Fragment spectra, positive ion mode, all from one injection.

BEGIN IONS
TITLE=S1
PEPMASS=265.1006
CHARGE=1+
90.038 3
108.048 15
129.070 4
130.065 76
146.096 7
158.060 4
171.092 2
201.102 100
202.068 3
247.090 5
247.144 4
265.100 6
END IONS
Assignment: Composition C13H17N2O2S+; not identified further. Class: Indoles and derivatives. Retention 206 s.
Peak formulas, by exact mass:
- m/z 265.100 C13H17N2O2S+ (precursor)
- m/z 247.090 C13H15N2OS+ loss of H2O
- m/z 201.102 C12H13N2O+ loss of CH4OS
- m/z 146.096 C10H12N+
- m/z 130.065 C9H8N+
- m/z 129.070 C10H9+
- m/z 108.048 C3H10NOS+

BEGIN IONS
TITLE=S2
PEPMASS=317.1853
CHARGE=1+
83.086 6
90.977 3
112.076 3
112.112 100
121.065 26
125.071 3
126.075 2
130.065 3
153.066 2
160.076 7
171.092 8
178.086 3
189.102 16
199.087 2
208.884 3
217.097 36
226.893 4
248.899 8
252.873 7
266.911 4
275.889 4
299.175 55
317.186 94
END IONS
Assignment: Ion formula probably C18H25N2O3+. Retention 209 s.
Peak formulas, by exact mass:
- m/z 317.186 C18H25N2O3+ (precursor)
- m/z 299.175 C18H23N2O2+ loss of H2O
- m/z 217.097 C12H13N2O2+
- m/z 189.102 C11H13N2O+
- m/z 171.092 C11H11N2+
- m/z 160.076 C10H10NO+
- m/z 121.065 C8H9O+
- m/z 112.112 C7H14N+
- m/z 83.086 C6H11+

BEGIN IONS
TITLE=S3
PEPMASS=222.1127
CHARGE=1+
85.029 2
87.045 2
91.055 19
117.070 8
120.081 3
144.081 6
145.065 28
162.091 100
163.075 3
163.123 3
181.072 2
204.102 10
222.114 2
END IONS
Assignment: Composition C12H16NO3+; not identified further. Retention 209 s.
Peak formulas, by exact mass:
- m/z 222.114 C12H16NO3+ (precursor)
- m/z 204.102 C12H14NO2+ loss of H2O
- m/z 162.091 C10H12NO+ loss of C2H4O2
- m/z 145.065 C10H9O+ loss of C2H7NO2
- m/z 144.081 C10H10N+ loss of C2H6O3
- m/z 117.070 C9H9+
- m/z 91.055 C7H7+

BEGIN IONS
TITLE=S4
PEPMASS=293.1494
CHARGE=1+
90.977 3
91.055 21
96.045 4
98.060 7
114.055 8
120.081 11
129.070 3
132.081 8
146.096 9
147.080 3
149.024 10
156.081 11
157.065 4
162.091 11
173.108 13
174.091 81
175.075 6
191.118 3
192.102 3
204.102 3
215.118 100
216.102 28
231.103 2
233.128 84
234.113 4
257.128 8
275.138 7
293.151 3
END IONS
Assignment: Ion C15H21N2O4+, likely [M+H]+ of C15H20N2O4; structure open. Retention 210 s.
Peak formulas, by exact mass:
- m/z 293.151 C15H21N2O4+ (precursor)
- m/z 275.138 C15H19N2O3+ loss of H2O
- m/z 257.128 C15H17N2O2+ loss of 2 H2O
- m/z 233.128 C13H17N2O2+ loss of C2H4O2
- m/z 216.102 C13H14NO2+ loss of C2H7NO2
- m/z 215.118 C13H15N2O+ loss of C2H6O3
- m/z 175.075 C11H11O2+
- m/z 174.091 C11H12NO+
- m/z 173.108 C11H13N2+
- m/z 162.091 C10H12NO+
- m/z 157.065 C11H9O+
- m/z 156.081 C11H10N+
- m/z 149.024 C8H5O3+
- m/z 146.096 C10H12N+
- m/z 132.081 C9H10N+
- m/z 120.081 C8H10N+
- m/z 114.055 C5H8NO2+
- m/z 98.060 C5H8NO+
- m/z 91.055 C7H7+

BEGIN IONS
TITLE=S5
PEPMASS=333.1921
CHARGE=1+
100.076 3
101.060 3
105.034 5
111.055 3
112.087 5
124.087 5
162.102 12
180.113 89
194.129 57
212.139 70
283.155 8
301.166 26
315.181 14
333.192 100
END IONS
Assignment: Ion C17H25N4O3+, likely [M+H]+ of C17H24N4O3; structure open. Retention 210 s.
Peak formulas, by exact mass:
- m/z 333.192 C17H25N4O3+ (precursor)
- m/z 315.181 C17H23N4O2+ loss of H2O
- m/z 301.166 C16H21N4O2+ loss of CH4O
- m/z 283.155 C16H19N4O+ loss of CH6O2
- m/z 212.139 C10H18N3O2+
- m/z 194.129 C10H16N3O+
- m/z 180.113 C9H14N3O+
- m/z 162.102 C9H12N3+
- m/z 124.087 C6H10N3+
- m/z 112.087 C5H10N3+
- m/z 105.034 C7H5O+

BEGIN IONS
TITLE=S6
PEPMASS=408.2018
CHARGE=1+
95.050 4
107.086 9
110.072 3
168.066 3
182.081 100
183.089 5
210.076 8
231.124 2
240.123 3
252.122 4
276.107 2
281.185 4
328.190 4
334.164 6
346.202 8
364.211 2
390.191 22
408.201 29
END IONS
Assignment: Ion formula probably C21H30NO7+. Retention 211 s.
Peak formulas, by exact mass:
- m/z 408.201 C21H30NO7+ (precursor)
- m/z 390.191 C21H28NO6+ loss of H2O
- m/z 346.202 C20H28NO4+ loss of CH2O3
- m/z 334.164 C18H24NO5+ loss of C3H6O2
- m/z 328.190 C20H26NO3+ loss of CH4O4
- m/z 210.076 C10H12NO4+
- m/z 182.081 C9H12NO3+
- m/z 107.086 C8H11+
- m/z 95.050 C6H7O+

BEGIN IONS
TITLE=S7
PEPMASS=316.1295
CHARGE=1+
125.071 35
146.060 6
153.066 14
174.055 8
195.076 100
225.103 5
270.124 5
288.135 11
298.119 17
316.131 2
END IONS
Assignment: Ion C16H18N3O4+, likely [M+H]+ of C16H17N3O4; structure open. Retention 215 s.
Peak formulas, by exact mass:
- m/z 316.131 C16H18N3O4+ (precursor)
- m/z 298.119 C16H16N3O3+ loss of H2O
- m/z 288.135 C15H18N3O3+ loss of CO
- m/z 270.124 C15H16N3O2+ loss of CH2O2
- m/z 225.103 C14H13N2O+ loss of C2H5NO3
- m/z 195.076 C9H11N2O3+
- m/z 174.055 C10H8NO2+
- m/z 153.066 C7H9N2O2+
- m/z 146.060 C9H8NO+
- m/z 125.071 C6H9N2O+
Candidates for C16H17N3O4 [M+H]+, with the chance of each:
- Asperochramide D, O=C1NC(CC2(O)C(=O)Nc3ccccc32)C(=O)N2CCCC12 8%
- O=CNc1ccccc1C(=O)CC1NC(=O)C2CCCN2C1=O (in silico) 4%
- not listed 88%

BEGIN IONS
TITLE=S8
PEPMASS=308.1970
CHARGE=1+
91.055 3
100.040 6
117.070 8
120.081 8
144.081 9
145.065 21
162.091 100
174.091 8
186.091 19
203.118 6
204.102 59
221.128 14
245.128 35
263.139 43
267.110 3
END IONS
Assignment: Ion formula probably C16H26N3O3+. This ion alone may not settle the call. Retention 215 s.
Peak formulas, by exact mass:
- m/z 263.139 C14H19N2O3+ loss of C2H7N
- m/z 245.128 C14H17N2O2+ loss of C2H9NO
- m/z 221.128 C12H17N2O2+ loss of C4H9NO
- m/z 204.102 C12H14NO2+
- m/z 203.118 C12H15N2O+
- m/z 174.091 C11H12NO+
- m/z 162.091 C10H12NO+
- m/z 145.065 C10H9O+
- m/z 144.081 C10H10N+
- m/z 120.081 C8H10N+
- m/z 117.070 C9H9+
- m/z 100.040 C4H6NO2+

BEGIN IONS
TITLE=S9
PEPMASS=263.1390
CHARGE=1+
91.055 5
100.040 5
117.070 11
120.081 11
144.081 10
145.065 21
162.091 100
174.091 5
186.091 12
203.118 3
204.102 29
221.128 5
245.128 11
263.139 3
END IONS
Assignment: Composition C14H19N2O3+; not identified further. Class: Carboxylic acids and derivatives. Retention 216 s.
Peak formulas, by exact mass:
- m/z 263.139 C14H19N2O3+ (precursor)
- m/z 245.128 C14H17N2O2+ loss of H2O
- m/z 221.128 C12H17N2O2+ loss of C2H2O
- m/z 204.102 C12H14NO2+ loss of C2H5NO
- m/z 186.091 C12H12NO+ loss of C2H7NO2
- m/z 174.091 C11H12NO+ loss of C3H7NO2
- m/z 162.091 C10H12NO+
- m/z 145.065 C10H9O+
- m/z 144.081 C10H10N+
- m/z 120.081 C8H10N+
- m/z 117.070 C9H9+
- m/z 100.040 C4H6NO2+
- m/z 91.055 C7H7+

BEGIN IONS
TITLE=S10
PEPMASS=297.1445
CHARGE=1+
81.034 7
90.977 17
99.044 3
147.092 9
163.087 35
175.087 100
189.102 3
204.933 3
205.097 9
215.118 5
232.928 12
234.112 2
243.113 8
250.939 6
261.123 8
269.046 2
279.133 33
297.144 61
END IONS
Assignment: Ion C14H21N2O5+, likely [M+H]+ of C14H20N2O5; structure open. Class: Benzimidazoles. Retention 219 s.
Peak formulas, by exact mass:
- m/z 297.144 C14H21N2O5+ (precursor)
- m/z 279.133 C14H19N2O4+ loss of H2O
- m/z 261.123 C14H17N2O3+ loss of 2 H2O
- m/z 243.113 C14H15N2O2+ loss of 3 H2O
- m/z 215.118 C13H15N2O+ loss of CH6O4
- m/z 205.097 C11H13N2O2+ loss of C3H8O3
- m/z 175.087 C10H11N2O+
- m/z 163.087 C9H11N2O+
- m/z 147.092 C9H11N2+
- m/z 81.034 C5H5O+
Candidates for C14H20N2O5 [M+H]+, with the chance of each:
- Cc1cc2[nH]c(=O)n(CC(O)C(O)C(O)CO)c2cc1C (in silico) 16%
- not listed 84%

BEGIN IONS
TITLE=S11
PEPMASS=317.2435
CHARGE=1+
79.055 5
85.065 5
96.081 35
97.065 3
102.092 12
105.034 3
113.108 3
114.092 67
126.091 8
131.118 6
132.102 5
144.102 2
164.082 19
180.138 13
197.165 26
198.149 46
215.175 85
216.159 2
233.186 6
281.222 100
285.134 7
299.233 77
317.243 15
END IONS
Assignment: Ion C16H33N2O4+, likely [M+H]+ of C16H32N2O4; structure open. Retention 221 s.
Peak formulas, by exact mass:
- m/z 317.243 C16H33N2O4+ (precursor)
- m/z 299.233 C16H31N2O3+ loss of H2O
- m/z 281.222 C16H29N2O2+ loss of 2 H2O
- m/z 233.186 C11H25N2O3+ loss of C5H8O
- m/z 215.175 C11H23N2O2+
- m/z 198.149 C11H20NO2+
- m/z 197.165 C11H21N2O+
- m/z 132.102 C6H14NO2+
- m/z 131.118 C6H15N2O+
- m/z 126.091 C7H12NO+
- m/z 114.092 C6H12NO+
- m/z 102.092 C5H12NO+
- m/z 96.081 C6H10N+
- m/z 85.065 C5H9O+
- m/z 79.055 C6H7+

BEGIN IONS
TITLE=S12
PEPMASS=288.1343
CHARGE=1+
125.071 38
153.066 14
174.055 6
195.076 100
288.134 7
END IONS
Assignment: Composition C15H18N3O3+; not identified further. Retention 222 s.
Peak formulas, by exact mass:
- m/z 288.134 C15H18N3O3+ (precursor)
- m/z 195.076 C9H11N2O3+ loss of C6H7N
- m/z 174.055 C10H8NO2+
- m/z 153.066 C7H9N2O2+
- m/z 125.071 C6H9N2O+

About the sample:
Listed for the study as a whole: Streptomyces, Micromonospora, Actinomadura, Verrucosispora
Acquired on: Q Exactive
Study design: Marine actinomycete strains isolated from sediments were cultured under identical conditions and their ethyl acetate crude extracts profiled by untargeted LC-MS/MS. The study compares metabolite profiles across strains and genera to assess the influence of taxonomy.
Strain: PTE-061
Time: 7 days
Method: Q Exactive, C18, positive mode
Extract: ethyl acetate
Material: bacterial culture crude extract
Medium: medium A1
Data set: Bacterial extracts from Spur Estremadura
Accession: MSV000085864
